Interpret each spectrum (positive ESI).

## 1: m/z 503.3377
187.1485 (100.0) C14H19+
189.1637 (36.1) C14H21+
205.1589 (84.9) C14H21O+
223.1693 (42.8) C14H23O2+
233.1536 (49.0) C15H21O2+
421.3107 (51.3) C29H41O2+
439.3209 (68.7) C29H43O3+
457.3315 (66.6) C29H45O4+
485.3280 (38.5) C30H45O5+
503.3373 (60.4) C30H47O6+ precursor
Identity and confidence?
The ion is C30H47O6+. RT = 6.7 min

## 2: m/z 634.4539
71.0862 (29.7) C5H11+
85.1018 (19.2) C6H13+
87.0447 (20.9) C4H7O2+
89.0602 (100.0) C4H9O2+
133.0861 (77.3) C6H13O3+
177.1126 (38.7) C8H17O4+
247.2055 (24.4) C17H27O+
291.2312 (48.1)
334.0610 (34.3)
617.4314 (17.1)
Which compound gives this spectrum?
[M+NH4]+ of C33H60O10: Nonoxynol-9, CCCCCCCCCc1ccc(OCCOCCOCCOCCOCCOCCOCCOCCOCCO)cc1, or an isomer much like it. RT = 6.5 min.
Ranked candidates for C33H60O10 [M+NH4]+: Nonoxynol-9, CCCCCCCCCc1ccc(OCCOCCOCCOCCOCCOCCOCCOCCOCCO)cc1, p=0.45; CCCCCCC(C)(C)c1ccc(OCCOCCOCCOCCOCCOCCOCCOCCOCCO)cc1, p=0.08; CCC(C)CC(C)(CC)c1ccc(OCCOCCOCCOCCOCCOCCOCCOCCOCCO)cc1, p=0.06; CCC(C)CCC(CC)c1ccc(OCCOCCOCCOCCOCCOCCOCCOCCOCCO)cc1, p=0.06; none of these, p=0.35

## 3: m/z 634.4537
71.0863 (30.9) C5H11+
85.1018 (25.7) C6H13+
89.0604 (78.3) C4H9O2+
133.0861 (100.0) C6H13O3+
177.1126 (23.5) C8H17O4+
247.2062 (20.3) C17H27O+
291.2331 (44.8) C19H31O2+
334.0165 (18.8)
334.0601 (23.8)
617.4273 (15.1) C33H61O10+
Which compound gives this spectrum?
C33H60O10, [M+NH4]+: Nonoxynol-9 or an isomer (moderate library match). CCCCCCCCCc1ccc(OCCOCCOCCOCCOCCOCCOCCOCCOCCO)cc1. RT = 6.5 min

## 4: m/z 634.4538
71.0863 (26.0) C5H11+
85.1016 (16.4) C6H13+
87.0449 (16.0) C4H7O2+
89.0602 (100.0) C4H9O2+
133.0860 (84.6) C6H13O3+
177.1123 (27.8) C8H17O4+
247.2061 (30.6) C17H27O+
291.2324 (41.7) C19H31O2+
334.0792 (30.2)
335.2574 (14.0) C21H35O3+
Best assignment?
Formula C33H60O10, ion [M+NH4]+. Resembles Nonoxynol-9 (CCCCCCCCCc1ccc(OCCOCCOCCOCCOCCOCCOCCOCCOCCO)cc1) but not peak for peak; possibly an isomer. RT = 6.7 min

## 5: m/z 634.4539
71.0863 (29.4) C5H11+
85.1017 (20.6) C6H13+
87.0448 (13.9) C4H7O2+
89.0603 (100.0) C4H9O2+
133.0861 (75.2) C6H13O3+
147.0811 (12.8) C10H11O+
177.1120 (19.9) C8H17O4+
247.2052 (28.1) C17H27O+
291.2335 (40.6)
334.0750 (28.0)
Identity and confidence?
[M+NH4]+ of C33H60O10: Nonoxynol-9, CCCCCCCCCc1ccc(OCCOCCOCCOCCOCCOCCOCCOCCOCCO)cc1, or an isomer much like it. RT = 6.6 min.
Ranked candidates for C33H60O10 [M+NH4]+: Nonoxynol-9, CCCCCCCCCc1ccc(OCCOCCOCCOCCOCCOCCOCCOCCOCCO)cc1, p=0.46; CCCCCCC(C)(C)c1ccc(OCCOCCOCCOCCOCCOCCOCCOCCOCCO)cc1, p=0.08; CCC(C)CC(C)(CC)c1ccc(OCCOCCOCCOCCOCCOCCOCCOCCOCCO)cc1, p=0.06; CCC(C)CCC(CC)c1ccc(OCCOCCOCCOCCOCCOCCOCCOCCOCCO)cc1, p=0.06; none of these, p=0.34

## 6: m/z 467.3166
159.0806 (18.1) C11H11O+
173.1327 (15.6) C13H17+
175.1481 (14.3) C13H19+
187.1480 (47.8) C14H19+
201.1635 (14.1) C15H21+
215.1436 (36.9) C15H19O+
403.2990 (29.5) C29H39O+
421.3100 (70.1) C29H41O2+
449.3055 (37.2) C30H41O3+
467.3160 (100.0) C30H43O4+ precursor
What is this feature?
The ion is C30H43O4+. May be an in-source fragment. RT = 6.7 min

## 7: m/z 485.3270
177.1642 (13.0) C13H21+
187.1486 (22.8) C14H19+
205.1586 (39.4) C14H21O+
233.1536 (22.2) C15H21O2+
403.2976 (13.6)
421.3100 (45.2) C29H41O2+
439.3211 (97.5) C29H43O3+
449.3049 (13.9) C30H41O3+
467.3153 (27.8) C30H43O4+
485.3263 (100.0) C30H45O5+ precursor
Identity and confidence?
The ion is C30H45O5+. RT = 6.7 min

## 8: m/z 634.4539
71.0864 (30.6) C5H11+
85.1020 (19.9) C6H13+
87.0447 (15.5) C4H7O2+
89.0602 (100.0) C4H9O2+
133.0863 (93.8) C6H13O3+
177.1123 (29.5) C8H17O4+
247.2058 (30.5) C17H27O+
291.2318 (54.4) C19H31O2+
334.0720 (23.2)
617.4249 (15.5) C33H61O10+
Identity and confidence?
The ion is C33H64NO10+. RT = 6.6 min

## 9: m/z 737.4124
127.0390 (15.1) C6H7O3+
187.1480 (13.0) C14H19+
189.1638 (17.0) C14H21+
201.1636 (12.0) C15H21+
203.1795 (17.0) C15H23+
217.1586 (12.5) C15H21O+
334.0551 (16.5)
407.3302 (28.8) C29H43O+
435.3268 (21.2) C30H43O2+
453.3367 (100.0) C30H45O3+
Identity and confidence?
Likely formula C39H60O13 ([M+H]+, ion C39H61O13+). RT = 6.7 min

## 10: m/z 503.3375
205.1590 (28.3) C14H21O+
217.1583 (37.8) C15H21O+
263.1639 (29.0) C16H23O3+
403.2988 (26.5) C29H39O+
421.3106 (59.4) C29H41O2+
439.3216 (100.0) C29H43O3+
457.3312 (97.3) C29H45O4+
467.3162 (45.7) C30H43O4+
485.3269 (99.8) C30H45O5+
503.3373 (65.1) C30H47O6+ precursor
Annotation?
The ion is C30H47O6+. RT = 6.4 min

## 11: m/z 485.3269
175.1479 (9.0) C13H19+
187.1482 (17.4) C14H19+
205.1589 (33.8) C14H21O+
233.1538 (17.6) C15H21O2+
403.3009 (18.3) C29H39O+
421.3102 (39.2) C29H41O2+
439.3209 (83.3) C29H43O3+
449.3044 (14.3) C30H41O3+
467.3159 (25.4) C30H43O4+
485.3266 (100.0) C30H45O5+ precursor
What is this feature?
The ion is C30H45O5+. RT = 6.7 min

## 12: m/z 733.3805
109.0287 (16.3) C6H5O2+
127.0393 (51.5) C6H7O3+
231.0504 (15.9) C9H11O7+
403.3010 (36.7) C29H39O+
421.3104 (100.0) C29H41O2+
439.3212 (87.7) C29H43O3+
449.3039 (39.5)
457.3319 (45.8) C29H45O4+
467.3167 (69.5) C30H43O4+
485.3263 (95.9) C30H45O5+
What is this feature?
Likely formula C39H56O13 ([M+H]+, ion C39H57O13+). RT = 6.4 min

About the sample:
Organism: Monarda punctata
MS platform: Orbitrap Fusion
Run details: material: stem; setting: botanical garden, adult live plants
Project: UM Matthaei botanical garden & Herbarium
